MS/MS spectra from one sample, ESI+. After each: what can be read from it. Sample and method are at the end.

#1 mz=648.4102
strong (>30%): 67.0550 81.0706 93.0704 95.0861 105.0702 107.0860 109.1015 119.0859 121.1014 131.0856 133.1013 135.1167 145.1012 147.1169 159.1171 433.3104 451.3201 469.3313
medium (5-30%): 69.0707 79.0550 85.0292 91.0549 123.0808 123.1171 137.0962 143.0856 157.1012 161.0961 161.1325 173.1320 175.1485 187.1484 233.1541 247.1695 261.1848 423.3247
Ion C36H58NO9+, likely [M+NH4]+ of C36H54O9; structure open. Energy setting: 27.5.
Peak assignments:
67.0550 C5H7+
69.0707 C5H9+
79.0550 C6H7+
81.0706 C6H9+
85.0292 C4H5O2+
91.0549 C7H7+
93.0704 C7H9+
95.0861 C7H11+
105.0702 C8H9+
107.0860 C8H11+
109.1015 C8H13+
119.0859 C9H11+
121.1014 C9H13+
123.0808 C8H11O+
123.1171 C9H15+
131.0856 C10H11+
133.1013 C10H13+
135.1167 C10H15+
137.0962 C9H13O+
143.0856 C11H11+
145.1012 C11H13+
147.1169 C11H15+
157.1012 C12H13+
159.1171 C12H15+
161.0961 C11H13O+
161.1325 C12H17+
173.1320 C13H17+
175.1485 C13H19+
187.1484 C14H19+
233.1541 C15H21O2+
247.1695 C16H23O2+
261.1848 C17H25O2+
451.3201 C30H43O3+
469.3313 C30H45O4+

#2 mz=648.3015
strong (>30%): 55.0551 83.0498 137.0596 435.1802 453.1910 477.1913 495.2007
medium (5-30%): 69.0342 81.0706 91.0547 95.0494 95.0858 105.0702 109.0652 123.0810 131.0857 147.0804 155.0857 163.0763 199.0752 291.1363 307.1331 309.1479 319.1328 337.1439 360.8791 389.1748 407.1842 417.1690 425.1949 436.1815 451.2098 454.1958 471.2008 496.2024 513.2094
Ion C33H46NO12+, likely [M+NH4]+ of C33H42O12; structure open. Energy setting: 27.5.
Peak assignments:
55.0551 C4H7+
69.0342 C4H5O+
81.0706 C6H9+
83.0498 C5H7O+
91.0547 C7H7+
95.0494 C6H7O+
95.0858 C7H11+
105.0702 C8H9+
109.0652 C7H9O+
123.0810 C8H11O+
131.0857 C10H11+
137.0596 C8H9O2+
147.0804 C10H11O+
155.0857 C12H11+
163.0763 C10H11O2+
199.0752 C13H11O2+
307.1331 C20H19O3+
319.1328 C21H19O3+
337.1439 C21H21O4+
453.1910 C26H29O7+
471.2008 C26H31O8+

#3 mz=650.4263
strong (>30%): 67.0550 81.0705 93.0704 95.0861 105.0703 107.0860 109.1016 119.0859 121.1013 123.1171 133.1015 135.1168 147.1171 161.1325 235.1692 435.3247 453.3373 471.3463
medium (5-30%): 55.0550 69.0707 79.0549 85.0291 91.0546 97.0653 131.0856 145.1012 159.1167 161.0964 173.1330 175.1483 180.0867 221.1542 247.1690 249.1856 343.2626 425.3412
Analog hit: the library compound | C=C(C)C(O)CCC(C)(O)C1(O)CCC2(C)C1C(OC(C)=O)CC1C3(C)CCC(OC(=O)CC(=O)O)C(C)(C)C3CCC12C | [M+NH4]+ | delta +12.0000 | +C. Likely C36H56O9, observed as [M+NH4]+. The scaffold is a hypothesis. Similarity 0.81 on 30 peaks. Energy setting: 27.5.
Peak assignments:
55.0550 C4H7+
67.0550 C5H7+
69.0707 C5H9+
79.0549 C6H7+
81.0705 C6H9+
91.0546 C7H7+
93.0704 C7H9+
95.0861 C7H11+
105.0703 C8H9+
107.0860 C8H11+
109.1016 C8H13+
119.0859 C9H11+
121.1013 C9H13+
123.1171 C9H15+
131.0856 C10H11+
133.1015 C10H13+
135.1168 C10H15+
145.1012 C11H13+
147.1171 C11H15+
159.1167 C12H15+
161.0964 C11H13O+
161.1325 C12H17+
173.1330 C13H17+
175.1483 C13H19+

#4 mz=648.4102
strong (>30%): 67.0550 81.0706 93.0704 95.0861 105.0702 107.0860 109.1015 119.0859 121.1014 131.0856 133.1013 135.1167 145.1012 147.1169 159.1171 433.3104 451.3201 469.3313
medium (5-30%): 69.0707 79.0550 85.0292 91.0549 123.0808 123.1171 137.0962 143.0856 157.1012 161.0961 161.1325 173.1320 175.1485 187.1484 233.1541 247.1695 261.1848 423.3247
Ion C36H58NO9+, likely [M+NH4]+ of C36H54O9; structure open. Energy setting: 27.5.
Peak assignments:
67.0550 C5H7+
69.0707 C5H9+
79.0550 C6H7+
81.0706 C6H9+
85.0292 C4H5O2+
91.0549 C7H7+
93.0704 C7H9+
95.0861 C7H11+
105.0702 C8H9+
107.0860 C8H11+
109.1015 C8H13+
119.0859 C9H11+
121.1014 C9H13+
123.0808 C8H11O+
123.1171 C9H15+
131.0856 C10H11+
133.1013 C10H13+
135.1167 C10H15+
137.0962 C9H13O+
143.0856 C11H11+
145.1012 C11H13+
147.1169 C11H15+
157.1012 C12H13+
159.1171 C12H15+
161.0961 C11H13O+
161.1325 C12H17+
173.1320 C13H17+
175.1485 C13H19+
187.1484 C14H19+
233.1541 C15H21O2+
247.1695 C16H23O2+
261.1848 C17H25O2+
451.3201 C30H43O3+
469.3313 C30H45O4+

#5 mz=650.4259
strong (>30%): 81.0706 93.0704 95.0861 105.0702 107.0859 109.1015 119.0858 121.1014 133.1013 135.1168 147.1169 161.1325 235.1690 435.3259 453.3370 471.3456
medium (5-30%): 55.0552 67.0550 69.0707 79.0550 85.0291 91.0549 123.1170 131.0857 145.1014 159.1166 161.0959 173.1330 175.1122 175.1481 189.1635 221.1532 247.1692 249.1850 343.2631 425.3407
Ion C36H60NO9+, likely [M+NH4]+ of C36H56O9; structure open. Energy setting: 27.5.
Peak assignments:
55.0552 C4H7+
67.0550 C5H7+
69.0707 C5H9+
79.0550 C6H7+
81.0706 C6H9+
85.0291 C4H5O2+
91.0549 C7H7+
93.0704 C7H9+
95.0861 C7H11+
105.0702 C8H9+
107.0859 C8H11+
109.1015 C8H13+
119.0858 C9H11+
121.1014 C9H13+
123.1170 C9H15+
131.0857 C10H11+
133.1013 C10H13+
135.1168 C10H15+
145.1014 C11H13+
147.1169 C11H15+
159.1166 C12H15+
161.0959 C11H13O+
161.1325 C12H17+
173.1330 C13H17+
175.1122 C12H15O+
175.1481 C13H19+
189.1635 C14H21+
221.1532 C14H21O2+
235.1690 C15H23O2+
247.1692 C16H23O2+
249.1850 C16H25O2+
343.2631 C23H35O2+
453.3370 C30H45O3+

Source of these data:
Source given for the study: Schisandra chinensis
MS platform: Q Exactive
Project: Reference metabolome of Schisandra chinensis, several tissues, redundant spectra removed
